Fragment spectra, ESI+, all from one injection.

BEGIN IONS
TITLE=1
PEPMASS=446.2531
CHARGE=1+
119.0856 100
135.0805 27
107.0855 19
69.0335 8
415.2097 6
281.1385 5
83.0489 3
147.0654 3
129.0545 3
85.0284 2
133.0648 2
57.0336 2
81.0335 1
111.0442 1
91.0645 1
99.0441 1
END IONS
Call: Likely formula C25H32O6 ([M+NH4]+, ion C25H36NO6+). tR 397 s.
Peaks: 281.1385 C15H21O5+ | 135.0805 C9H11O+ | 119.0856 C9H11+ | 107.0855 C8H11+ | 69.0335 C4H5O+
Candidates for C25H32O6 [M+NH4]+, with the chance of each: Cc1ccc(C2OC(C(O)CO)C3OC(c4ccc(C)c(C)c4)OC(C)C3O2)cc1C 0.13 | Cc1ccc(C2OC3COC(c4ccc(C(C)C)cc4)OC3C(C(O)CO)O2)cc1C 0.09 | Cc1ccc(C2OCC3OC(c4ccc(C(C)C)cc4)OC(C(O)CO)C3O2)cc1C 0.05 | other 0.73

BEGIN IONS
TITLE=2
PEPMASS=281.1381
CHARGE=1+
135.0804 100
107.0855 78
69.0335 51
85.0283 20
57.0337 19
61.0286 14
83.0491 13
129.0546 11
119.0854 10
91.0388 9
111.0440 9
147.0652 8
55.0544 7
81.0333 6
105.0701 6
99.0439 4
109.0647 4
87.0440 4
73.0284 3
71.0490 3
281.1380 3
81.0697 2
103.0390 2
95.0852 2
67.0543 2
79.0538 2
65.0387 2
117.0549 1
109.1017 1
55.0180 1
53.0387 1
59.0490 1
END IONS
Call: The ion is C15H21O5+. tR 397 s.
Peaks: 281.1380 C15H21O5+ (precursor) | 147.0652 C6H11O4+ | 135.0804 C9H11O+ | 129.0546 C6H9O3+ | 119.0854 C9H11+ | 111.0440 C6H7O2+ | 107.0855 C8H11+ | 105.0701 C8H9+ | 99.0439 C5H7O2+ | 91.0388 C3H7O3+ | 85.0283 C4H5O2+ | 83.0491 C5H7O+ | 81.0333 C5H5O+ | 69.0335 C4H5O+ | 61.0286 C2H5O2+ | 57.0337 C3H5O+ | 55.0544 C4H7+
Candidates for C15H22O6 [M+H-H2O]+, with the chance of each: Cc1ccc(C2OC(CO)C(O)C(C(O)CO)O2)cc1C 0.27 | Cc1ccc(C2OCC(O)C(C(O)C(O)CO)O2)cc1C 0.09 | Cc1ccc(C2OCC(O)C(C(O)C(O)CO)O2)c(C)c1 0.07 | other 0.57

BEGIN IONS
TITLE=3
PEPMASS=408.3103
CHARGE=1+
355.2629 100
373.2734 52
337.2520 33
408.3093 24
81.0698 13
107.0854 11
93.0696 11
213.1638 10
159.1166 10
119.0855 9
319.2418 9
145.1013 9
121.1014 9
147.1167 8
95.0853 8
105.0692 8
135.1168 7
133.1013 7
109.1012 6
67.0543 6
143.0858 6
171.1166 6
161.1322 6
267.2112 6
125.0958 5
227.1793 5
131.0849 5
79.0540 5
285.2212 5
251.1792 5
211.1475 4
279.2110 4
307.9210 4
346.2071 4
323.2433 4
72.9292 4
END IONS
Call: The ion is C24H42NO4+. Class: Steroids and steroid derivatives. tR 410 s.
Peaks: 408.3093 C24H42NO4+ (precursor) | 373.2734 C24H37O3+ (loss of H2O + NH3) | 355.2629 C24H35O2+ (loss of 2 H2O + NH3) | 337.2520 C24H33O+ (loss of H9NO3) | 319.2418 C24H31+ (loss of H11NO4) | 279.2110 C21H27+ | 213.1638 C16H21+ | 211.1475 C16H19+ | 171.1166 C13H15+ | 161.1322 C12H17+ | 159.1166 C12H15+ | 147.1167 C11H15+ | 145.1013 C11H13+ | 143.0858 C11H11+ | 135.1168 C10H15+ | 133.1013 C10H13+ | 131.0849 C10H11+ | 125.0958 C8H13O+ | 121.1014 C9H13+ | 119.0855 C9H11+ | 109.1012 C8H13+ | 107.0854 C8H11+ | 105.0692 C8H9+ | 95.0853 C7H11+ | 93.0696 C7H9+ | 81.0698 C6H9+ | 79.0540 C6H7+ | 67.0543 C5H7+

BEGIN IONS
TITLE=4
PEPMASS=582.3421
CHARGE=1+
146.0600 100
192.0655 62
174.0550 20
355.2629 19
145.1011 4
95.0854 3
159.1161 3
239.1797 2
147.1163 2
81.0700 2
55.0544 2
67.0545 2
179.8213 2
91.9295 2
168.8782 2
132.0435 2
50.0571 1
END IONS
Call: Likely formula C34H47NO7 ([M+H]+, ion C34H48NO7+). Class: Steroids and steroid derivatives. tR 412 s.
Peaks: 355.2629 C24H35O2+ | 192.0655 C10H10NO3+ | 174.0550 C10H8NO2+ | 146.0600 C9H8NO+
Candidates for C34H47NO7 [M+H]+, with the chance of each: CC(CCC(=O)O)C1CCC2C3C(O)CC4CC(OC(=O)CC5C(=O)Nc6ccccc65)CCC4(C)C3CC(O)C12C (in silico) 0.17 | other 0.83

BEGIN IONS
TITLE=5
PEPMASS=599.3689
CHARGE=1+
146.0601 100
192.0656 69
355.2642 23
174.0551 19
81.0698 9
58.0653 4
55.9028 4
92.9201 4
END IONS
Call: Likely formula C34H47NO7 ([M+NH4]+, ion C34H51N2O7+). Class: Steroids and steroid derivatives. tR 412 s.
Peaks: 355.2642 C24H35O2+ | 192.0656 C10H10NO3+ | 174.0551 C10H8NO2+ | 146.0601 C9H8NO+ | 81.0698 C6H9+
Candidates for C34H47NO7 [M+NH4]+, with the chance of each: CC(CCC(=O)O)C1CCC2C3C(O)CC4CC(OC(=O)CC5C(=O)Nc6ccccc65)CCC4(C)C3CC(O)C12C (in silico) 0.15 | other 0.85

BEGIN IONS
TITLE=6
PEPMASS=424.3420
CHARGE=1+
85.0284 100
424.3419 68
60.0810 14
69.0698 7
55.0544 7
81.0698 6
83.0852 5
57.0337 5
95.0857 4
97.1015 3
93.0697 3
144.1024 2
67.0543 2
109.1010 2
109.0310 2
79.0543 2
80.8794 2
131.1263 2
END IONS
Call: The ion is C25H46NO4+. Class: Fatty Acyls. tR 413 s.
Peaks: 424.3419 C25H46NO4+ (precursor) | 85.0284 C4H5O2+ | 83.0852 C6H11+ | 81.0698 C6H9+ | 69.0698 C5H9+ | 60.0810 C3H10N+ | 57.0337 C3H5O+ | 55.0544 C4H7+

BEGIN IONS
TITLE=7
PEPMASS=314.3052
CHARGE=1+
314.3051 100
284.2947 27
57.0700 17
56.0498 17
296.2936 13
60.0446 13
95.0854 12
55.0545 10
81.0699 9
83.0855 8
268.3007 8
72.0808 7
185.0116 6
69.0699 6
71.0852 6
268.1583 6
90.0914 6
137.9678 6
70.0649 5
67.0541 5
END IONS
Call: The ion is C19H40NO2+. tR 419 s.
Peaks: 314.3051 C19H40NO2+ (precursor) | 296.2936 C19H38NO+ (loss of H2O) | 284.2947 C18H38NO+ (loss of CH2O) | 268.3007 C18H38N+ (loss of CH2O2) | 95.0854 C7H11+ | 90.0914 C4H12NO+ | 83.0855 C6H11+ | 81.0699 C6H9+ | 72.0808 C4H10N+ | 71.0852 C5H11+ | 70.0649 C4H8N+ | 69.0699 C5H9+ | 67.0541 C5H7+ | 60.0446 C2H6NO+ | 57.0700 C4H9+ | 56.0498 C3H6N+ | 55.0545 C4H7+
Candidates for C19H39NO2 [M+H]+, with the chance of each: 2-amino-1-hydroxynonadecan-3-one, CCCCCCCCCCCCCCCCC(=O)C(N)CO 0.10 | other 0.90

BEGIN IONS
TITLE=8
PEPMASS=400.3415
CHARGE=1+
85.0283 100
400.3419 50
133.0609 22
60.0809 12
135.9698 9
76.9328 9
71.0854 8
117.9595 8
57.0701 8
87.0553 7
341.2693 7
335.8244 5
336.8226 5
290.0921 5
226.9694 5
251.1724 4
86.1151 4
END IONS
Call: Level 3: CAR 16:0 | C23H45NO4 | [M+H]+. tR 426 s.
Peaks: 400.3419 C23H46NO4+ (precursor) | 341.2693 C20H37O4+ (loss of C3H9N) | 85.0283 C4H5O2+ | 71.0854 C5H11+ | 60.0809 C3H10N+ | 57.0701 C4H9+

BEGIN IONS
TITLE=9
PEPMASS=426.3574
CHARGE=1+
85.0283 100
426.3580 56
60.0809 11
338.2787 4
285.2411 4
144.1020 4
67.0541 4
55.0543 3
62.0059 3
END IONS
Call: The ion is C25H48NO4+. Class: Fatty Acyls. tR 428 s.
Peaks: 426.3580 C25H48NO4+ (precursor) | 85.0283 C4H5O2+ | 60.0809 C3H10N+

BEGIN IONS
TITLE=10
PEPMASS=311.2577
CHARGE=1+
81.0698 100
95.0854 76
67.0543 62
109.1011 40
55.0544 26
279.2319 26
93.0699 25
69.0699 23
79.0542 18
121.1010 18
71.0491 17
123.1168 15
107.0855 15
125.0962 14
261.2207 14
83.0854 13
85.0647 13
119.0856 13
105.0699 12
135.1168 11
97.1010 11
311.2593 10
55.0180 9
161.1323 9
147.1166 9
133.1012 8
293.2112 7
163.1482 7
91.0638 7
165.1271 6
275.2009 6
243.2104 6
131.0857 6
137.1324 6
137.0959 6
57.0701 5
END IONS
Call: The ion is C19H35O3+. tR 429 s.
Peaks: 311.2593 C19H35O3+ (precursor) | 279.2319 C18H31O2+ (loss of CH4O) | 261.2207 C18H29O+ (loss of CH6O2) | 243.2104 C18H27+ (loss of CH8O3) | 165.1271 C11H17O+ | 163.1482 C12H19+ | 161.1323 C12H17+ | 147.1166 C11H15+ | 137.1324 C10H17+ | 137.0959 C9H13O+ | 135.1168 C10H15+ | 133.1012 C10H13+ | 131.0857 C10H11+ | 125.0962 C8H13O+ | 123.1168 C9H15+ | 121.1010 C9H13+ | 119.0856 C9H11+ | 109.1011 C8H13+ | 107.0855 C8H11+ | 105.0699 C8H9+ | 97.1010 C7H13+ | 95.0854 C7H11+ | 93.0699 C7H9+ | 85.0647 C5H9O+ | 83.0854 C6H11+ | 81.0698 C6H9+ | 79.0542 C6H7+ | 71.0491 C4H7O+ | 69.0699 C5H9+ | 67.0543 C5H7+ | 57.0701 C4H9+ | 55.0544 C4H7+ | 55.0180 C3H3O+

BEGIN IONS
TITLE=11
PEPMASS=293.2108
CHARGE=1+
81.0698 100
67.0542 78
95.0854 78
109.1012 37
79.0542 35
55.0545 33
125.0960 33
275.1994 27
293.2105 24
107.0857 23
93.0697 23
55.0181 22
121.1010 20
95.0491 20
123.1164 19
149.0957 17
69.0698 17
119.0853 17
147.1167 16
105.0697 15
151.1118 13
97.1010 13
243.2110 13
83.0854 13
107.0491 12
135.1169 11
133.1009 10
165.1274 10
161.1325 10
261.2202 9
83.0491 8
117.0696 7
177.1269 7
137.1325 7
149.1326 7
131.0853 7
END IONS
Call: The ion is C18H29O3+. Class: Fatty Acyls. tR 430 s.
Peaks: 293.2105 C18H29O3+ (precursor) | 275.1994 C18H27O2+ (loss of H2O) | 177.1269 C12H17O+ | 165.1274 C11H17O+ | 161.1325 C12H17+ | 151.1118 C10H15O+ | 149.1326 C11H17+ | 149.0957 C10H13O+ | 147.1167 C11H15+ | 137.1325 C10H17+ | 135.1169 C10H15+ | 133.1009 C10H13+ | 131.0853 C10H11+ | 125.0960 C8H13O+ | 123.1164 C9H15+ | 121.1010 C9H13+ | 119.0853 C9H11+ | 117.0696 C9H9+ | 109.1012 C8H13+ | 107.0857 C8H11+ | 107.0491 C7H7O+ | 105.0697 C8H9+ | 97.1010 C7H13+ | 95.0854 C7H11+ | 95.0491 C6H7O+ | 93.0697 C7H9+ | 83.0854 C6H11+ | 83.0491 C5H7O+ | 81.0698 C6H9+ | 79.0542 C6H7+ | 69.0698 C5H9+ | 67.0542 C5H7+ | 55.0545 C4H7+ | 55.0181 C3H3O+

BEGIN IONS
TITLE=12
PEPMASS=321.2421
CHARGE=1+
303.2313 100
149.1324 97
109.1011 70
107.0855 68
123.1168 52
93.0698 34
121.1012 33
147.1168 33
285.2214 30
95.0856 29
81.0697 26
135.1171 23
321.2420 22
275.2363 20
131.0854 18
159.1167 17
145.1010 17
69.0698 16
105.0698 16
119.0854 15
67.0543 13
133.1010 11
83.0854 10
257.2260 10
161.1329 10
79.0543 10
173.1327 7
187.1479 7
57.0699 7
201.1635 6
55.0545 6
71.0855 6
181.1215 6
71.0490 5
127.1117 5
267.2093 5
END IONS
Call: Likely formula C20H32O3 ([M+H]+, ion C20H33O3+). Class: Prenol lipids. tR 431 s.
Peaks: 321.2420 C20H33O3+ (precursor) | 303.2313 C20H31O2+ (loss of H2O) | 285.2214 C20H29O+ (loss of 2 H2O) | 275.2363 C19H31O+ (loss of CH2O2) | 257.2260 C19H29+ (loss of CH2O2 + H2O) | 201.1635 C15H21+ | 187.1479 C14H19+ | 181.1215 C11H17O2+ | 173.1327 C13H17+ | 161.1329 C12H17+ | 159.1167 C12H15+ | 149.1324 C11H17+ | 147.1168 C11H15+ | 145.1010 C11H13+ | 135.1171 C10H15+ | 133.1010 C10H13+ | 131.0854 C10H11+ | 127.1117 C8H15O+ | 123.1168 C9H15+ | 121.1012 C9H13+ | 119.0854 C9H11+ | 109.1011 C8H13+ | 107.0855 C8H11+ | 105.0698 C8H9+ | 95.0856 C7H11+ | 93.0698 C7H9+ | 83.0854 C6H11+ | 81.0697 C6H9+ | 79.0543 C6H7+ | 71.0855 C5H11+ | 71.0490 C4H7O+ | 69.0698 C5H9+ | 67.0543 C5H7+ | 57.0699 C4H9+ | 55.0545 C4H7+

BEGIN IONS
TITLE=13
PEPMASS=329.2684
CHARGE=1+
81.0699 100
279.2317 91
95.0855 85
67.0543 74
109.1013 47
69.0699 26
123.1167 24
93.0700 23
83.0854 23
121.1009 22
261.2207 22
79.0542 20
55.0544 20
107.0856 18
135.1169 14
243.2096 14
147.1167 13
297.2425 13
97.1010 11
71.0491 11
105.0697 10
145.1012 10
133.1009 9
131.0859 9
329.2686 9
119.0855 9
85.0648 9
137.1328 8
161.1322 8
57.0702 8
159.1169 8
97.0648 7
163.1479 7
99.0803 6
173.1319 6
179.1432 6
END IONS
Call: Likely formula C19H36O4 ([M+H]+, ion C19H37O4+). tR 432 s.
Peaks: 329.2686 C19H37O4+ (precursor) | 297.2425 C18H33O3+ (loss of CH4O) | 279.2317 C18H31O2+ (loss of CH6O2) | 261.2207 C18H29O+ (loss of CH8O3) | 179.1432 C12H19O+ | 173.1319 C13H17+ | 163.1479 C12H19+ | 161.1322 C12H17+ | 159.1169 C12H15+ | 147.1167 C11H15+ | 145.1012 C11H13+ | 137.1328 C10H17+ | 135.1169 C10H15+ | 133.1009 C10H13+ | 131.0859 C10H11+ | 123.1167 C9H15+ | 121.1009 C9H13+ | 119.0855 C9H11+ | 109.1013 C8H13+ | 107.0856 C8H11+ | 105.0697 C8H9+ | 99.0803 C6H11O+ | 97.1010 C7H13+ | 97.0648 C6H9O+ | 95.0855 C7H11+ | 93.0700 C7H9+ | 85.0648 C5H9O+ | 83.0854 C6H11+ | 81.0699 C6H9+ | 79.0542 C6H7+ | 71.0491 C4H7O+ | 69.0699 C5H9+ | 67.0543 C5H7+ | 57.0702 C4H9+ | 55.0544 C4H7+

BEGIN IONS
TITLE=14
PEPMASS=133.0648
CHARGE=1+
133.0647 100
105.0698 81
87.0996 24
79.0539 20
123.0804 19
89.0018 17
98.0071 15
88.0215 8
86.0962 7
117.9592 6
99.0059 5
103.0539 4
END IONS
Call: The ion is C9H9O+. Class: Benzene and substituted derivatives. tR 436 s.
Peaks: 133.0647 C9H9O+ (precursor) | 105.0698 C8H9+ (loss of CO) | 103.0539 C8H7+ (loss of CH2O) | 79.0539 C6H7+ (loss of C3H2O)

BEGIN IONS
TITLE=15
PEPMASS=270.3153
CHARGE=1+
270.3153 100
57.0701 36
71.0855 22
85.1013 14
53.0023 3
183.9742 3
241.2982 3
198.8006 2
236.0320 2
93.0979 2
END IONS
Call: The ion is C18H40N+. Class: Organonitrogen compounds. tR 437 s.
Peaks: 270.3153 C18H40N+ (precursor) | 85.1013 C6H13+ | 71.0855 C5H11+ | 57.0701 C4H9+

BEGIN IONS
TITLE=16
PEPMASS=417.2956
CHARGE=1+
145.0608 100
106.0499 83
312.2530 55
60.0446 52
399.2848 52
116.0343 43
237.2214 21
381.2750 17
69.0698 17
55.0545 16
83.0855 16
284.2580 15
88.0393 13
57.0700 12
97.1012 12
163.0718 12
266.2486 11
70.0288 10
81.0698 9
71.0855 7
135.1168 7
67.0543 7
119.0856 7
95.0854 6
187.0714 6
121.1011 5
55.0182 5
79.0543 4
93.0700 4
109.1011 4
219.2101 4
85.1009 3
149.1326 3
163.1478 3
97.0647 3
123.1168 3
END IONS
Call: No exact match. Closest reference: 3-hydroxyhexadecanoyl serine, CCCCCCCCCCCCCC(O)CC(=O)NC(CO)C(=O)O ([M+H]+ 360.2744), shifted by +57.0215 (+C2H3NO). (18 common, 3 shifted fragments) Likely C21H40N2O6, observed as [M+H]+. Treat the relationship as a lead only. tR 438 s.
Peaks: 399.2848 C21H39N2O5+ (loss of H2O) | 381.2750 C21H37N2O4+ (loss of 2 H2O) | 237.2214 C16H29O+ | 219.2101 C16H27+ | 187.0714 C7H11N2O4+ | 163.1478 C12H19+ | 163.0718 C5H11N2O4+ | 149.1326 C11H17+ | 145.0608 C5H9N2O3+ | 135.1168 C10H15+ | 123.1168 C9H15+ | 121.1011 C9H13+ | 109.1011 C8H13+ | 106.0499 C3H8NO3+ | 97.1012 C7H13+ | 97.0647 C6H9O+ | 95.0854 C7H11+ | 93.0700 C7H9+ | 88.0393 C3H6NO2+ | 85.1009 C6H13+ | 83.0855 C6H11+ | 81.0698 C6H9+ | 71.0855 C5H11+ | 69.0698 C5H9+ | 67.0543 C5H7+ | 60.0446 C2H6NO+ | 57.0700 C4H9+ | 55.0545 C4H7+

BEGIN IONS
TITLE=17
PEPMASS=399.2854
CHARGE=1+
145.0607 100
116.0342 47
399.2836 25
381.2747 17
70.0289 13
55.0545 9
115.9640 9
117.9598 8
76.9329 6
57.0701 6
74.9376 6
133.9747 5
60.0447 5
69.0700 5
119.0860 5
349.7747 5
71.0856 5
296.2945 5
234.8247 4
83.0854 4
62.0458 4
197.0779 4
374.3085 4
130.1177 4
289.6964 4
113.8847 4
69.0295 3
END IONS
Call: Best ion formula, uncertain: C21H39N2O5+. tR 439 s.
Peaks: 399.2836 C21H39N2O5+ (precursor) | 381.2747 C21H37N2O4+ (loss of H2O) | 296.2945 C19H38NO+ | 145.0607 C5H9N2O3+ | 119.0860 C9H11+ | 116.0342 C4H6NO3+ | 83.0854 C6H11+ | 71.0856 C5H11+ | 70.0289 C3H4NO+ | 69.0700 C5H9+ | 60.0447 C2H6NO+ | 57.0701 C4H9+ | 55.0545 C4H7+

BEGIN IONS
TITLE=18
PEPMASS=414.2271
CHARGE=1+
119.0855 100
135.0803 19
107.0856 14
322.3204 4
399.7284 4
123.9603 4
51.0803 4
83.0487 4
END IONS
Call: Likely formula C24H28O5 ([M+NH4]+, ion C24H32NO5+). tR 446 s.
Peaks: 135.0803 C9H11O+ | 119.0855 C9H11+ | 107.0856 C8H11+

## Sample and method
Sample origin: Mus musculus
Acquired on: Q Exactive
Extract: 70% methanol
Genotype: heterozygous Baat knockout
Material: feces
Study: BAAT knockout mouse metabolome
